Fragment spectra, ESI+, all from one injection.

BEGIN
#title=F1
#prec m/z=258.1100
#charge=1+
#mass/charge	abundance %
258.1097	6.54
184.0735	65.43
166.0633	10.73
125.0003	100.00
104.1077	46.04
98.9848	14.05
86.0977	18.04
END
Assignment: C8H20NO6P, seen as [M+H]+. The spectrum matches Glycero-3-phosphocholine, C[N+](C)(C)CCOP(=O)([O-])OCC(O)CO (MSI level 2). Class: Glycerophospholipids. Elutes at 0.2 min.

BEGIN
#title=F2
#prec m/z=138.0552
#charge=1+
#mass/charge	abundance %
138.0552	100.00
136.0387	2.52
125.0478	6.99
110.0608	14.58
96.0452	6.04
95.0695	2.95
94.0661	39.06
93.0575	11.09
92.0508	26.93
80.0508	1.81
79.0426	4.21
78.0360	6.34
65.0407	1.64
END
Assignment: Main product ions: 110.0608 C6H8NO+, 96.0452 C5H6NO+, 94.0661 C6H8N+, 92.0508 C6H6N+. Ion formula C7H8NO2+; adduct and structure open. Class: Pyridines and derivatives. Confidence 1.00. Elutes at 0.3 min.

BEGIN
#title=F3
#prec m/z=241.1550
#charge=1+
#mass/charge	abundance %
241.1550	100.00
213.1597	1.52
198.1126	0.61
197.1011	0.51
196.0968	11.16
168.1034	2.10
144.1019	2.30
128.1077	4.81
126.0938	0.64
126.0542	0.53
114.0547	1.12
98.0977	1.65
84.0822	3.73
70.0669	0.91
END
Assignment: Ion formula C12H21N2O3+; adduct and structure open. Confidence 0.95. Elutes at 0.4 min.

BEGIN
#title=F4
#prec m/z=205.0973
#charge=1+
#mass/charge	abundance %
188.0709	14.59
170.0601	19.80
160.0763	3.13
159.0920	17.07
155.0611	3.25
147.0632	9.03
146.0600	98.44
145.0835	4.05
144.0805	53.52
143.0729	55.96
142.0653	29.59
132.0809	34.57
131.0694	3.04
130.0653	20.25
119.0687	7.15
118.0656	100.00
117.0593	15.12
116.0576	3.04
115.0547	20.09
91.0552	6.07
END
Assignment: C11H12N2O2, seen as [M+H]+. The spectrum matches Tryptophan, NC(Cc1c[nH]c2ccccc12)C(=O)O (MSI level 2). Compound class: Indoles and derivatives. Elutes at 0.9 min.

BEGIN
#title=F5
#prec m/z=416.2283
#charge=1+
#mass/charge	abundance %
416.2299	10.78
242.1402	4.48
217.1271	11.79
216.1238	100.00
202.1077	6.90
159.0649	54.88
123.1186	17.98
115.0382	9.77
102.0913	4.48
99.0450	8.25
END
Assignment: C20H34NO8+; most likely C20H33NO8 as [M+H]+. No structure assigned. Confidence 0.92. Elutes at 3.4 min.

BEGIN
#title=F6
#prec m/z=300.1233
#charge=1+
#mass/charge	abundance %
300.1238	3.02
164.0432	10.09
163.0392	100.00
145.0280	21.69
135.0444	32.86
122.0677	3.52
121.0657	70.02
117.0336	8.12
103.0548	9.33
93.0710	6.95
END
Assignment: Assigned ions: 163.0392 C9H7O3+, 135.0444 C8H7O2+, 121.0657 C8H9O+. [M+H]+ of n-trans-caffeoyltyramine (C17H17NO4); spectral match. O=C(C=Cc1ccc(O)c(O)c1)NCCc1ccc(O)cc1 Stereochemistry is not determined. Elutes at 4.0 min.

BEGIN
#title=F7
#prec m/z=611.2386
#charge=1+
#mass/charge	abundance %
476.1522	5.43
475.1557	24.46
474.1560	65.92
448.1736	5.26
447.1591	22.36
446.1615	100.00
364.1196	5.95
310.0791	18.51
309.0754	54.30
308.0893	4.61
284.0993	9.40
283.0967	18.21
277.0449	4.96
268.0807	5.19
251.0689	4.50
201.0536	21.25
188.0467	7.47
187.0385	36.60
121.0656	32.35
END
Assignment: Fragment formulas: 474.1560 C27H24NO7+, 446.1615 C26H24NO6+, 309.0754 C18H13O5+. C35H35N2O8+; most likely C35H34N2O8 as [M+H]+. No structure assigned. Confidence 0.98. Elutes at 4.5 min.

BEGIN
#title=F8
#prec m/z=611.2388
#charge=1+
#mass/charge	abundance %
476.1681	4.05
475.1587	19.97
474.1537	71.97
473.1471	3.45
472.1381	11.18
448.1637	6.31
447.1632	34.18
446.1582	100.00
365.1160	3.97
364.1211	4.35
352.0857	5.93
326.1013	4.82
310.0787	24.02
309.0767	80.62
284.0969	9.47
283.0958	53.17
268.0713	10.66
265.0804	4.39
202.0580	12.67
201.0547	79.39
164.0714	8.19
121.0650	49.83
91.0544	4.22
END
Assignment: Assigned ions: 446.1582 C33H20NO+, 309.0767 C18H13O5+. C35H35N2O8+; most likely C35H34N2O8 as [M+H]+. No structure assigned. Confidence 0.99. Elutes at 4.6 min.

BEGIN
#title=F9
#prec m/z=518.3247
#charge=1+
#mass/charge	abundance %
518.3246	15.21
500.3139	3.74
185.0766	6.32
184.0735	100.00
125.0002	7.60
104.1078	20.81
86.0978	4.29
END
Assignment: Peaks explained: 184.0735 C5H15NO4P+, 125.0002 C2H6O4P+, 104.1078 C5H14NO+, 86.0978 C5H12N+. LPC 18:3, C26H48NO7P, [M+H]+; lysophosphatidylcholine by its class-specific fragments. The chain is known only by its carbons and double bonds. Elutes at 6.5 min.

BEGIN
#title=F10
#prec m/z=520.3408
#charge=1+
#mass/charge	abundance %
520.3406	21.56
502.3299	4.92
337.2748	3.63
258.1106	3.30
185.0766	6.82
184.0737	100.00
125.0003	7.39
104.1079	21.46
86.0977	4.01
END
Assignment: [M+H]+ of LPC 18:2, C26H50NO7P (rule-based lipid annotation). The chain is known only by its carbons and double bonds. Elutes at 6.8 min.

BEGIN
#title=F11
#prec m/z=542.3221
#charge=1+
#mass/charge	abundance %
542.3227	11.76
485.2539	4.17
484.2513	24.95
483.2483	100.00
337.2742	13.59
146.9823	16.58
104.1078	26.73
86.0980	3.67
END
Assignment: Assigned ions: 483.2483 C23H41NaO7P+, 146.9823 C2H5NaO4P+, 104.1078 C5H14NO+. C26H50NNaO7P+; most likely C26H50NO7P as [M+Na]+. No structure assigned. Confidence 0.99. Elutes at 6.8 min.

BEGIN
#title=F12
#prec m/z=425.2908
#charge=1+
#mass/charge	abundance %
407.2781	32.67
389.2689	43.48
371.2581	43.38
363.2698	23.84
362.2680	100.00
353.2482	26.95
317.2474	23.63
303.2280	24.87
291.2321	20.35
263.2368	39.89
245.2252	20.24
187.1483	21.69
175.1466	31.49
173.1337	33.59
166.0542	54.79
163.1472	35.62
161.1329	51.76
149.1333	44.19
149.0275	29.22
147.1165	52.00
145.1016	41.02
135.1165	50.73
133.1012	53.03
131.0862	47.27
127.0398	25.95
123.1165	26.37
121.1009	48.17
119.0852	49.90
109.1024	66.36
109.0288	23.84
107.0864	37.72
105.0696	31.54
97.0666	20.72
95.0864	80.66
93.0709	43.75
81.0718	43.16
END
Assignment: Ion formula C24H41O6+; adduct and structure open. Confidence 0.99. Elutes at 6.9 min.

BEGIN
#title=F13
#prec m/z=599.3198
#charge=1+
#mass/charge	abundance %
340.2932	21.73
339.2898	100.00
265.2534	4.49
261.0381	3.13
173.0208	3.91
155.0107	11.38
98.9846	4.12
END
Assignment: C27H52O12P+; most likely C27H51O12P as [M+H]+. No structure assigned. Class: Glycerophospholipids. Confidence 0.99. Elutes at 6.9 min.

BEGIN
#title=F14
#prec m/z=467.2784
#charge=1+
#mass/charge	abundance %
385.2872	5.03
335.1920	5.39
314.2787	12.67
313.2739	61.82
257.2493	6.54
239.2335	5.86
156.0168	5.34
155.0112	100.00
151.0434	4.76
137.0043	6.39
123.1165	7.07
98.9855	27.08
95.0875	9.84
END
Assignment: Fragment formulas: 313.2739 C19H37O3+, 155.0112 C3H8O5P+, 98.9855 H4O4P+. Ion formula C22H44O8P+; adduct and structure open. Class: Glycerophospholipids. Confidence 0.95. Elutes at 7.0 min.

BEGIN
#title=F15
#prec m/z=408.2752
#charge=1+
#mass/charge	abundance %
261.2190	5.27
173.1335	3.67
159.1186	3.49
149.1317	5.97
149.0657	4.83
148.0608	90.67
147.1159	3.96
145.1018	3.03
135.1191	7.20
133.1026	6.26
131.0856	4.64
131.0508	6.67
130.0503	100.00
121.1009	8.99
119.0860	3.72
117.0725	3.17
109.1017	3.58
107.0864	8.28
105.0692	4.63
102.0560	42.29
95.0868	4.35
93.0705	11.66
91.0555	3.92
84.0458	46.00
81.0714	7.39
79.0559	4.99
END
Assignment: Fragments: 148.0608 C5H10NO4+, 130.0503 C5H8NO3+, 84.0458 C4H6NO+. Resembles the [M+H]+ spectrum of FA 20:3 amide of glutamic acid (m/z 436.3057); the precursor differs by -C2H4. Ion C23H38NO5+, neutral C23H37NO5. Reads as C2H4 fewer (chain two carbons shorter). Elutes at 7.1 min.

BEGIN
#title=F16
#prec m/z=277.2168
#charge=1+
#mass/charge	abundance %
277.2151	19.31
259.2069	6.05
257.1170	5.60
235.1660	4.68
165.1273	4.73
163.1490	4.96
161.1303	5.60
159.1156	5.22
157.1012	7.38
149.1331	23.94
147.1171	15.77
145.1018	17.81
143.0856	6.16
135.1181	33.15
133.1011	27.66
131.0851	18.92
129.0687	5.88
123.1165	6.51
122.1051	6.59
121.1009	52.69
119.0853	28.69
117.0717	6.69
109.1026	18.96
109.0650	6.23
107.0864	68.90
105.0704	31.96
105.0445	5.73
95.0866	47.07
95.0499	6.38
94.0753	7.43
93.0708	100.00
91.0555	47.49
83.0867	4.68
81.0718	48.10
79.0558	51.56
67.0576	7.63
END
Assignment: Assigned ions: 121.1009 C9H13+, 107.0864 C8H11+, 93.0708 C7H9+, 91.0555 C7H7+. Ion formula C18H29O2+; adduct and structure open. Confidence 1.00. Elutes at 7.2 min.

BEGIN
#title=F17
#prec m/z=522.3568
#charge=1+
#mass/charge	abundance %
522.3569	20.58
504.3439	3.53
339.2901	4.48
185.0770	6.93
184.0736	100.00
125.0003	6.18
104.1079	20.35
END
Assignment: lysophosphatidylcholine; LPC 18:1; C26H52NO7P; [M+H]+. Double-bond position and branching are not determined. Elutes at 7.2 min.

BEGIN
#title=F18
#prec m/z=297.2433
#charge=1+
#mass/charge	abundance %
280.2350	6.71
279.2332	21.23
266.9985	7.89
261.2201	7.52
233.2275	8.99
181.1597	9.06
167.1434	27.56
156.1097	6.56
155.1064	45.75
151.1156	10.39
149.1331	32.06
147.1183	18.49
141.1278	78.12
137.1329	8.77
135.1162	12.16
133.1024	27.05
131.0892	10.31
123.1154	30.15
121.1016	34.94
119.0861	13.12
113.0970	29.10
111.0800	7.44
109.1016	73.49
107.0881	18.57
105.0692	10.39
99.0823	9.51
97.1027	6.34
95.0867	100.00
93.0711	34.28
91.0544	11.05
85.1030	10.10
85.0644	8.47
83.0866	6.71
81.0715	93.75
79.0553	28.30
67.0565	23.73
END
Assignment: Assigned ions: 141.1278 C9H17O+, 95.0867 C7H11+. Ion formula C18H33O3+; adduct and structure open. Confidence 1.00. Elutes at 7.5 min.

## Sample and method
Source given for the study: food metagenome
MS platform: maXis
Study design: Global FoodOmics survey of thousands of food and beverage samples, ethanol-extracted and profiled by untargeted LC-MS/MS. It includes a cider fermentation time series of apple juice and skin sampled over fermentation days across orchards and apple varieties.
Sample metadata: extract: ethanol-water; method: C18 reverse phase, positive ESI, maXis Impact HD; material: food
Project: GFOP - Food - Plate1-26;28
Accession: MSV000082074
